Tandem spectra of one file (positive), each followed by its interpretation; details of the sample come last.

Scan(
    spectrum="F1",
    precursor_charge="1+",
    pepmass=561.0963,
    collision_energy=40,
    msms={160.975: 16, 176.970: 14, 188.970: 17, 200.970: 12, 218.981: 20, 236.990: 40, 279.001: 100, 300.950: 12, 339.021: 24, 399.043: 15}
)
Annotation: No annotation. Retention 108 s.

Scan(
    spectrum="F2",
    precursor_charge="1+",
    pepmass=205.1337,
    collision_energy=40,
    msms={58.066: (25, "C3H8N+"), 82.066: (1, "C5H8N+"), 108.081: 1, 128.071: 1, 141.102: (1, "C7H13N2O+ loss of C5H4"), 146.060: 1, 177.956: 1, 187.108: 1, 191.972: 1, 205.133: (100, "C12H17N2O+ (precursor)")}
)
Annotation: Likely formula C12H16N2O ([M+H]+, ion C12H17N2O+). Retention 108 s.
Candidates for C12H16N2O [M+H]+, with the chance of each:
  N-Methylcytisine, CN1CC2CC(C1)c1cccc(=O)n1C2 48%
  not listed 52%

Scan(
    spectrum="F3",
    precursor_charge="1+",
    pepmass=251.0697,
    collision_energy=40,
    msms={76.022: (16, "C2H6NS+"), 84.045: (100, "C4H6NO+"), 88.076: 10, 122.027: (87, "C3H8NO2S+"), 130.050: (45, "C5H8NO3+"), 136.062: 27, 142.032: (14, "C6H8NOS+"), 188.038: (17, "C7H10NO3S+ loss of CH5NO2"), 234.042: 13, 251.069: (46, "C8H15N2O5S+ (precursor)")}
)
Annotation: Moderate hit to gamma-Glutamylcysteine, NC(CCC(=O)NC(CS)C(=O)O)C(=O)O; C8H14N2O5S as [M+H]+. The formula is firmer than the structure. (Carboxylic acids and derivatives). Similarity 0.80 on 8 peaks. Retention 109 s.

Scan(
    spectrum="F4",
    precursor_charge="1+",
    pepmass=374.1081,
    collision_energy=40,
    msms={85.029: (8, "C4H5O2+"), 106.029: (13, "C6H4NO+"), 124.040: (89, "C6H6NO2+"), 141.018: (10, "C6H5O4+"), 180.066: (16, "C9H10NO3+"), 198.076: (100, "C9H12NO4+"), 216.180: 13, 216.206: 13, 300.971: 5, 374.109: (25, "C15H20NO10+ (precursor)")}
)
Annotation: Composition C15H20NO10+; not identified further. Likely class: Organooxygen compounds. Retention 111 s.

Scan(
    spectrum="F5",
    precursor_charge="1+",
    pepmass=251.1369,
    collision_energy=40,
    msms={76.022: 14, 84.045: (100, "C4H6NO+"), 122.027: 82, 130.050: (43, "C5H8NO3+"), 136.062: 19, 142.032: 14, 188.038: 17, 219.959: 11, 234.043: 15, 251.137: (64, "C11H20N2NaO3+ (precursor)")}
)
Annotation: Composition C11H20N2NaO3+; not identified further. Another ion of the same compound would help confirm this. Retention 112 s.

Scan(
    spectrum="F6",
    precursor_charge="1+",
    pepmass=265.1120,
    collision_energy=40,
    msms={81.045: (8, "C4H5N2+"), 85.029: 3, 97.029: 3, 118.087: 4, 122.071: (100, "C6H8N3+"), 123.075: 3, 144.048: (28, "C6H10NOS+"), 219.183: 3, 248.113: 3, 265.114: (7, "C12H17N4OS+ (precursor)")}
)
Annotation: Composition C12H17N4OS+; not identified further. Likely class: Diazines. Retention 114 s.

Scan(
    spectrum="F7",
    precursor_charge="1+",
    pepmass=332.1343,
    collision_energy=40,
    msms={97.029: (5, "C5H5O2+"), 108.081: (35, "C7H10N+"), 123.056: 13, 124.076: (7, "C7H10NO+"), 134.060: (24, "C8H8NO+"), 136.062: (14, "C4H10NO4+"), 152.071: (100, "C8H10NO2+"), 170.081: (58, "C8H12NO3+"), 314.123: (14, "C14H20NO7+ loss of H2O"), 332.134: (71, "C14H22NO8+ (precursor)")}
)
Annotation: Composition C14H22NO8+; not identified further. Likely class: Pyridines and derivatives. Retention 116 s.

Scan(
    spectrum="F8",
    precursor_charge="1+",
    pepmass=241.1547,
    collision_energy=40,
    msms={58.066: (8, "C3H8N+"), 70.066: (1, "C4H8N+"), 84.081: (4, "C5H10N+"), 98.097: (1, "C6H12N+"), 128.107: (3, "C7H14NO+"), 144.102: (1, "C7H14NO2+ loss of C5H7NO"), 168.101: 1, 183.912: 1, 196.097: (4, "C10H14NO3+ loss of C2H7N"), 241.154: (100, "C12H21N2O3+ (precursor)")}
)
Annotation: Composition C12H21N2O3+; not identified further. Likely class: Carboxylic acids and derivatives. Retention 117 s.
Candidates, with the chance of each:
  N,N-dimethyl-prolyl-proline, C[N+]1(C)CCCC1C(=O)N1CCCC1C(=O)O as [M]+ 30%
  CN(C)CCC=CC(=O)N1CCCC1C(=O)O as [M+H]+ (in silico) 3%
  not listed 67%

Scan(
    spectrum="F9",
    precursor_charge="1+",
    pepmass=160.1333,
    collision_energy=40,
    msms={55.055: 1, 57.034: 1, 58.066: (7, "C3H8N+"), 59.050: (2, "C3H7O+"), 59.074: 7, 60.082: (18, "C3H10N+"), 73.065: 1, 84.960: 1, 101.060: 1, 160.133: (100, "C8H18NO2+ (precursor)")}
)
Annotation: Composition C8H18NO2+; not identified further. Retention 118 s.

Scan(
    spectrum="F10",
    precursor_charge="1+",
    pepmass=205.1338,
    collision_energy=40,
    msms={58.066: (26, "C3H8N+"), 76.022: 1, 108.081: 1, 145.967: 1, 146.060: 1, 177.957: 2, 187.108: 1, 190.997: 1, 191.972: 2, 205.134: (100, "C12H17N2O+ (precursor)")}
)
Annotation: Likely formula C12H16N2O ([M+H]+, ion C12H17N2O+). Retention 119 s.
Candidates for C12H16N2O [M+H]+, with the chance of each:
  N-Methylcytisine, CN1CC2CC(C1)c1cccc(=O)n1C2 49%
  not listed 51%

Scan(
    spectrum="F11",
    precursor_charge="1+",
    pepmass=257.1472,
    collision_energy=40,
    msms={55.935: 6, 74.097: (8, "C4H12N+"), 84.045: (10, "C4H6NO+"), 86.097: (5, "C5H12N+"), 104.107: (50, "C5H14NO+"), 125.000: 11, 129.102: (9, "C6H13N2O+"), 140.068: (100, "C5H11NNaO2+"), 156.085: 5, 257.148: (10, "C10H22N2NaO4+ (precursor)")}
)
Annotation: Composition C10H22N2NaO4+; not identified further. Likely class: Carboxylic acids and derivatives. Retention 122 s.

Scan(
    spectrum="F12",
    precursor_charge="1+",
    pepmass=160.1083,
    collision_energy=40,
    msms={55.055: 3, 57.034: 3, 58.066: (36, "C3H8N+"), 59.050: (10, "C3H7O+"), 59.074: 33, 60.081: (100, "C3H10N+"), 84.960: 4, 160.108: (10, "C6H14N3O2+ (precursor)")}
)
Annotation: Composition C6H14N3O2+; not identified further. Retention 122 s.

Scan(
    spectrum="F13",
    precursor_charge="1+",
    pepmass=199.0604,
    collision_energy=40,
    msms={74.097: 8, 95.050: (20, "C6H7O+"), 123.044: (14, "C7H7O2+ loss of C2H4O3"), 125.024: (9, "C6H5O3+ loss of C3H6O2"), 140.047: (100, "C7H8O3+•"), 155.070: (27, "C8H11O3+ loss of CO2"), 159.013: 8, 181.050: (6, "C9H9O4+ loss of H2O"), 184.970: 4, 199.060: (5, "C9H11O5+ (precursor)")}
)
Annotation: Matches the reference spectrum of Syringic acid. Formula C9H10O5, ion [M+H]+, structure COc1cc(C(=O)O)cc(OC)c1O. Regioisomers cannot be ruled out by MS2. (Benzene and substituted derivatives). Retention 123 s.

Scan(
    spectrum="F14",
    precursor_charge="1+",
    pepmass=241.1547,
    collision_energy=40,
    msms={58.066: (8, "C3H8N+"), 70.066: (1, "C4H8N+"), 84.081: (4, "C5H10N+"), 98.097: (1, "C6H12N+"), 128.107: (3, "C7H14NO+"), 144.102: (1, "C7H14NO2+ loss of C5H7NO"), 168.102: (1, "C9H14NO2+ loss of C3H7NO"), 183.912: 1, 196.097: (5, "C10H14NO3+ loss of C2H7N"), 241.154: (100, "C12H21N2O3+ (precursor)")}
)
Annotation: Composition C12H21N2O3+; not identified further. Likely class: Carboxylic acids and derivatives. Retention 128 s.
Candidates, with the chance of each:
  N,N-dimethyl-prolyl-proline, C[N+]1(C)CCCC1C(=O)N1CCCC1C(=O)O as [M]+ 30%
  CN(C)CCC=CC(=O)N1CCCC1C(=O)O as [M+H]+ (in silico) 3%
  not listed 67%

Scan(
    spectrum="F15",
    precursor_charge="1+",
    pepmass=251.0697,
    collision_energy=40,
    msms={76.022: (15, "C2H6NS+"), 84.045: (100, "C4H6NO+"), 122.027: (88, "C3H8NO2S+"), 130.050: (45, "C5H8NO3+"), 136.062: 21, 142.032: (16, "C6H8NOS+"), 188.038: (14, "C7H10NO3S+ loss of CH5NO2"), 208.884: 12, 234.041: 15, 251.069: (48, "C8H15N2O5S+ (precursor)")}
)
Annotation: Tentative: gamma-Glutamylcysteine (C8H14N2O5S, [M+H]+), NC(CCC(=O)NC(CS)C(=O)O)C(=O)O, or a close isomer. Belongs to Carboxylic acids and derivatives. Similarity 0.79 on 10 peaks. Retention 130 s.

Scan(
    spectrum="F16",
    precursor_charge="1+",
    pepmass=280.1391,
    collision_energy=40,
    msms={84.082: (25, "C5H10N+"), 85.029: (40, "C4H5O2+"), 97.029: (27, "C5H5O2+"), 127.039: (29, "C6H7O3+"), 130.086: (29, "C6H12NO2+"), 208.883: 26, 216.123: (44, "C10H18NO4+ loss of CH2O2 + H2O"), 244.118: 36, 262.129: (100, "C11H20NO6+ loss of H2O"), 277.001: 25}
)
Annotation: Composition C11H22NO7+; not identified further. Retention 130 s.
Candidates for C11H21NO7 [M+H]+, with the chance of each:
  N-(1-Deoxy-1-fructosyl)valine, CC(C)C(NCC1(O)OC(CO)C(O)C1O)C(=O)O 14%
  CC(C)C(NCC(=O)C(O)C(O)C(O)CO)C(=O)O 12%
  N-(1-deoxy-fructopyranos-1-yl)-valine betaine, CC(C)C(NCC1(O)OCC(O)C(O)C1O)C(=O)O 11%
  not listed 63%

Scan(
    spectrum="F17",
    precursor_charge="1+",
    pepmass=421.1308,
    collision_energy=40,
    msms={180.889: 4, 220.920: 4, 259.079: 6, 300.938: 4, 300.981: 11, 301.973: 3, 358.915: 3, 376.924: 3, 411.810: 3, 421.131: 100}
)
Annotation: Not annotated. Retention 131 s.

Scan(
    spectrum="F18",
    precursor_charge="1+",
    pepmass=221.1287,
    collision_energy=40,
    msms={58.066: (28, "C3H8N+"), 90.948: 1, 104.107: 6, 130.065: (1, "C9H8N+ loss of C3H9NO2"), 146.060: 1, 148.076: (2, "C9H10NO+ loss of C3H7NO"), 158.060: (2, "C10H8NO+ loss of C2H9NO"), 160.076: (2, "C10H10NO+ loss of C2H7NO"), 175.087: (3, "C10H11N2O+ loss of C2H6O"), 221.128: (100, "C12H17N2O2+ (precursor)")}
)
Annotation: Likely formula C12H16N2O2 ([M+H]+, ion C12H17N2O2+). Retention 132 s.
Candidates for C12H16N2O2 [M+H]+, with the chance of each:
  O=c1cccc2n1CC1CC2CN(CO)C1 46%
  C[N+]1([O-])CC2CC(C1)c1cccc(=O)n1C2 3%
  not listed 51%

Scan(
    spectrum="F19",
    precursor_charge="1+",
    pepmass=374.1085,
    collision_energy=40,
    msms={85.029: (8, "C4H5O2+"), 106.029: (15, "C6H4NO+"), 124.039: (83, "C6H6NO2+"), 141.018: (14, "C6H5O4+"), 180.065: (17, "C9H10NO3+"), 198.076: (100, "C9H12NO4+"), 214.867: 22, 214.903: 10, 300.953: 7, 374.106: (27, "C15H20NO10+ (precursor)")}
)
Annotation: Likely formula C15H19NO10 ([M+H]+, ion C15H20NO10+). Likely class: Organooxygen compounds. Retention 132 s.
Candidates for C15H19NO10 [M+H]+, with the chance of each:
  O=C(OCC(O)COC1OC(C(=O)O)C(O)C(O)C1O)c1cccnc1 (in silico) 15%
  O=C(OCC(CO)OC1OC(C(=O)O)C(O)C(O)C1O)c1cccnc1 (in silico) 6%
  not listed 79%

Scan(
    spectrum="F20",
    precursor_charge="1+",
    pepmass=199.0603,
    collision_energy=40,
    msms={74.097: 8, 95.050: (20, "C6H7O+"), 123.044: (15, "C7H7O2+ loss of C2H4O3"), 125.023: (8, "C6H5O3+ loss of C3H6O2"), 140.047: (100, "C7H8O3+•"), 155.070: (28, "C8H11O3+ loss of CO2"), 159.013: 7, 181.050: (5, "C9H9O4+ loss of H2O"), 184.969: 4, 199.060: (5, "C9H11O5+ (precursor)")}
)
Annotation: Syringic acid, C9H10O5, [M+H]+, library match (level 2). SMILES O(C)c1cc(C(=O)O)cc(OC)c1O No standard was run, so an isomer is possible. Class: Benzenoids / Benzene and substituted derivatives. Retention 134 s.

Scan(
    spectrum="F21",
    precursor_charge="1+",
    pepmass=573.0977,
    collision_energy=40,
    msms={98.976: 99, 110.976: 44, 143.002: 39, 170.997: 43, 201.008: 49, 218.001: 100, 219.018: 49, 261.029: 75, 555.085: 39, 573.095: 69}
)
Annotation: No annotation. Retention 135 s.

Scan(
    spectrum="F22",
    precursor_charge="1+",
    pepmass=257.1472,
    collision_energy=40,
    msms={55.935: 6, 74.097: (7, "C4H12N+"), 84.045: (6, "C4H6NO+"), 84.081: (6, "C5H10N+"), 86.097: (6, "C5H12N+"), 104.107: (31, "C5H14NO+"), 125.000: 9, 129.102: (10, "C6H13N2O+"), 140.068: (100, "C5H11NNaO2+"), 257.149: (15, "C10H22N2NaO4+ (precursor)")}
)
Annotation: Composition C10H22N2NaO4+; not identified further. Retention 138 s.

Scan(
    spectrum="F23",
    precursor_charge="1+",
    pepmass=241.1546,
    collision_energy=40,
    msms={58.066: (8, "C3H8N+"), 70.066: (1, "C4H8N+"), 84.081: (5, "C5H10N+"), 98.097: (1, "C6H12N+"), 128.107: (3, "C7H14NO+"), 144.102: (1, "C7H14NO2+ loss of C5H7NO"), 168.102: (1, "C9H14NO2+ loss of C3H7NO"), 183.912: 1, 196.097: (5, "C10H14NO3+ loss of C2H7N"), 241.154: (100, "C12H21N2O3+ (precursor)")}
)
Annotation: Composition C12H21N2O3+; not identified further. Likely class: Carboxylic acids and derivatives. Retention 139 s.
Candidates, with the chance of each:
  N,N-dimethyl-prolyl-proline, C[N+]1(C)CCCC1C(=O)N1CCCC1C(=O)O as [M]+ 30%
  CN(C)CCC=CC(=O)N1CCCC1C(=O)O as [M+H]+ (in silico) 3%
  not listed 67%

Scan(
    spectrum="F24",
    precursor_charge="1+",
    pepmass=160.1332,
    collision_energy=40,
    msms={55.055: 1, 57.034: 1, 58.066: (8, "C3H8N+"), 59.050: (2, "C3H7O+"), 59.074: 7, 60.081: (21, "C3H10N+"), 84.960: 1, 101.060: (1, "C5H9O2+ loss of C3H9N"), 160.133: (100, "C8H18NO2+ (precursor)")}
)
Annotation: Composition C8H18NO2+; not identified further. Retention 140 s.

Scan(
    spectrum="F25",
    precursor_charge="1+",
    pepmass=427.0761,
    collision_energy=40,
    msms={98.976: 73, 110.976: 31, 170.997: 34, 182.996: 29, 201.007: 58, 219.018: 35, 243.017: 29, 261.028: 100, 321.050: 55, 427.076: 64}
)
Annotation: Unassigned. Retention 142 s.

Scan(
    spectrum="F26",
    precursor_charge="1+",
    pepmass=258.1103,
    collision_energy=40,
    msms={55.935: 16, 84.081: (17, "C5H10N+"), 86.097: (17, "C5H12N+"), 104.107: (100, "C5H14NO+"), 125.000: (27, "C2H6O4P+"), 129.102: 18, 141.072: 14, 184.074: (17, "C5H15NO4P+ loss of C3H6O2"), 216.126: 36, 258.111: (45, "C8H21NO6P+ (precursor)")}
)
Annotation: Composition C8H21NO6P+; not identified further. Likely class: Glycerophospholipids. Retention 146 s.

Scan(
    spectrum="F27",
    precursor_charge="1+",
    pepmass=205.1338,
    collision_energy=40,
    msms={58.066: (25, "C3H8N+"), 108.081: 1, 145.967: 1, 146.060: 1, 163.977: 1, 177.957: 1, 187.009: 1, 190.998: 1, 191.972: 1, 205.133: (100, "C12H17N2O+ (precursor)")}
)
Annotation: Likely formula C12H16N2O ([M+H]+, ion C12H17N2O+). Retention 150 s.
Candidates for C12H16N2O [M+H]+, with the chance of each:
  N-Methylcytisine, CN1CC2CC(C1)c1cccc(=O)n1C2 49%
  not listed 51%

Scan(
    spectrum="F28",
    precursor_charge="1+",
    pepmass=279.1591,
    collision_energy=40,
    msms={55.935: 11, 57.071: (11, "C4H9+"), 72.938: 10, 81.070: (12, "C6H9+"), 84.960: 14, 149.023: (100, "C8H5O3+"), 167.086: (9, "C13H11+"), 206.889: 12, 236.991: 15, 248.899: 12}
)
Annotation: Composition C16H23O4+; not identified further. Likely class: Benzene and substituted derivatives. Retention 151 s.
Candidates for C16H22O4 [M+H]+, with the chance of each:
  Dibutyl phthalate, CCCCOC(=O)c1ccccc1C(=O)OCCCC 26%
  Diisobutyl phthalate, CC(C)COC(=O)c1ccccc1C(=O)OCC(C)C 5%
  Octyl hydrogen phthalate, CCCCCCCCOC(=O)c1ccccc1C(=O)O 5%
  2-Methyl butyl propyl phthalate, CCCOC(=O)c1ccccc1C(=O)OCC(C)CC 3%
  not listed 61%

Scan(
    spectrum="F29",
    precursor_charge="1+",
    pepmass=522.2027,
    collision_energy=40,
    msms={85.029: (100, "C4H5O2+"), 88.113: 23, 97.029: (51, "C5H5O2+"), 127.039: (70, "C6H7O3+"), 145.049: (96, "C6H9O4+"), 163.060: (70, "C6H11O5+"), 218.909: 42, 218.935: 95, 300.955: 38, 332.846: 24}
)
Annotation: Composition C18H36NO16+; not identified further. Likely class: Organooxygen compounds. Retention 153 s.

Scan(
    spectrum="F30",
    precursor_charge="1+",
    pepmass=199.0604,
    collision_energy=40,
    msms={74.097: 8, 95.050: (20, "C6H7O+"), 123.044: (16, "C7H7O2+ loss of C2H4O3"), 125.024: (9, "C6H5O3+ loss of C3H6O2"), 140.047: (100, "C7H8O3+•"), 155.070: (27, "C8H11O3+ loss of CO2"), 159.013: 12, 181.050: (6, "C9H9O4+ loss of H2O"), 184.969: 6, 199.061: (4, "C9H11O5+ (precursor)")}
)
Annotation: Neutral formula C9H10O5 ([M+H]+); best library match Syringic acid, SMILES COc1cc(C(=O)O)cc(OC)c1O. (Benzenoids > Benzene and substituted derivatives). Retention 154 s.

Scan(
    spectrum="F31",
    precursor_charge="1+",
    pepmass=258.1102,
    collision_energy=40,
    msms={55.935: 19, 72.938: 13, 84.081: (20, "C5H10N+"), 86.097: (16, "C5H12N+"), 104.107: (100, "C5H14NO+"), 125.000: (25, "C2H6O4P+"), 129.102: 16, 140.068: 14, 215.763: 50, 258.108: (37, "C8H21NO6P+ (precursor)")}
)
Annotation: Composition C8H21NO6P+; not identified further. Likely class: Glycerophospholipids. Retention 157 s.

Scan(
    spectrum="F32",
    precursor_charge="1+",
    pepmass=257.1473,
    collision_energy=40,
    msms={55.935: 6, 57.071: 4, 74.097: (8, "C4H12N+"), 98.976: 4, 104.107: (14, "C5H14NO+"), 125.000: 4, 140.068: (100, "C5H11NNaO2+"), 203.884: 4, 210.987: 5, 257.147: (15, "C10H22N2NaO4+ (precursor)")}
)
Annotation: Composition C10H22N2NaO4+; not identified further. Retention 159 s.

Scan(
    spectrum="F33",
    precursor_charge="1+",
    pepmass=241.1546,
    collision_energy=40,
    msms={58.066: (8, "C3H8N+"), 70.066: (1, "C4H8N+"), 84.081: (4, "C5H10N+"), 98.097: (1, "C6H12N+"), 128.107: (3, "C7H14NO+"), 144.102: (1, "C7H14NO2+ loss of C5H7NO"), 183.912: 2, 196.097: (4, "C10H14NO3+ loss of C2H7N"), 227.939: 1, 241.154: (100, "C12H21N2O3+ (precursor)")}
)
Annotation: Composition C12H21N2O3+; not identified further. Likely class: Carboxylic acids and derivatives. Retention 160 s.
Candidates, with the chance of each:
  N,N-dimethyl-prolyl-proline, C[N+]1(C)CCCC1C(=O)N1CCCC1C(=O)O as [M]+ 30%
  CN(C)CCC=CC(=O)N1CCCC1C(=O)O as [M+H]+ (in silico) 3%
  not listed 67%

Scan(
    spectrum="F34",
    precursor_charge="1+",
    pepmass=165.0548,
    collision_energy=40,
    msms={56.943: 16, 72.938: 15, 74.953: 17, 90.948: 27, 95.050: (40, "C6H7O+ loss of C3H2O2"), 104.964: 60, 119.049: (47, "C8H7O+ loss of CH2O2"), 122.974: 16, 123.044: (100, "C7H7O2+ loss of C2H2O"), 147.044: (26, "C9H7O2+ loss of H2O")}
)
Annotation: Composition C9H9O3+; not identified further. Retention 161 s.

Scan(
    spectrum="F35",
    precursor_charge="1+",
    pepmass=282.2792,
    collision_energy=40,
    msms={55.055: (12, "C4H7+"), 55.935: 10, 57.071: (16, "C4H9+"), 69.071: (23, "C5H9+"), 83.086: (20, "C6H11+"), 97.101: (16, "C7H13+"), 183.913: 20, 247.241: 15, 265.253: (15, "C18H33O+ loss of NH3"), 282.279: (100, "C18H36NO+ (precursor)")}
)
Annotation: Composition C18H36NO+; not identified further. Retention 164 s.

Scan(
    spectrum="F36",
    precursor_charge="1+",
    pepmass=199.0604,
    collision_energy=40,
    msms={74.097: 9, 95.050: (21, "C6H7O+"), 123.044: (15, "C7H7O2+ loss of C2H4O3"), 125.024: (8, "C6H5O3+ loss of C3H6O2"), 140.047: (100, "C7H8O3+•"), 155.070: (26, "C8H11O3+ loss of CO2"), 159.013: 11, 181.049: (6, "C9H9O4+ loss of H2O"), 184.970: 6, 199.061: (5, "C9H11O5+ (precursor)")}
)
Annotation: C9H10O5, seen as [M+H]+. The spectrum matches Syringic acid, COc1cc(C(=O)O)cc(OC)c1O (MSI level 2). (Benzenoids / Benzene and substituted derivatives). Retention 165 s.

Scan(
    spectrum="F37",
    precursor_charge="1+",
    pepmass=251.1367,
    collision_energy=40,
    msms={55.935: 4, 72.938: 7, 84.960: 5, 135.017: (5, "C4H4N2NaO2+"), 136.062: 100, 162.078: 7, 208.884: 7, 236.879: 4, 237.909: 4, 251.137: (98, "C11H20N2NaO3+ (precursor)")}
)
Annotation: Composition C11H20N2NaO3+; not identified further. Another ion of the same compound would help confirm this. Retention 165 s.

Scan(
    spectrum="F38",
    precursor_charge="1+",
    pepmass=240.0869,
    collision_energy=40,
    msms={55.935: 15, 58.066: (54, "C3H8N+"), 84.081: (29, "C5H10N+"), 123.068: (16, "C7H9NO+•"), 128.108: 21, 150.055: (39, "C8H8NO2+ loss of C3H6O3"), 181.917: 19, 194.081: (35, "C10H12NO3+ loss of CH2O2"), 196.097: (35, "C10H14NO3+ loss of CO2"), 240.086: (100, "C11H14NO5+ (precursor)")}
)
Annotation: Tentative composition C11H14NO5+. Retention 165 s.

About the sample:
Organism or sample type: Triticum aestivum
Acquired on: Thermo Q Exactive HF-X Orbitrap
Extract: 80% methanol
Method: positive polarity, C18
Strain: Zhoumai 22
Material: grain
Sample metadata: chromatography: Reversed phase; Thermo Hypersil GOLD C18 (100 x 2.1mm, 1.9um); cultivar: ZM22
Dataset: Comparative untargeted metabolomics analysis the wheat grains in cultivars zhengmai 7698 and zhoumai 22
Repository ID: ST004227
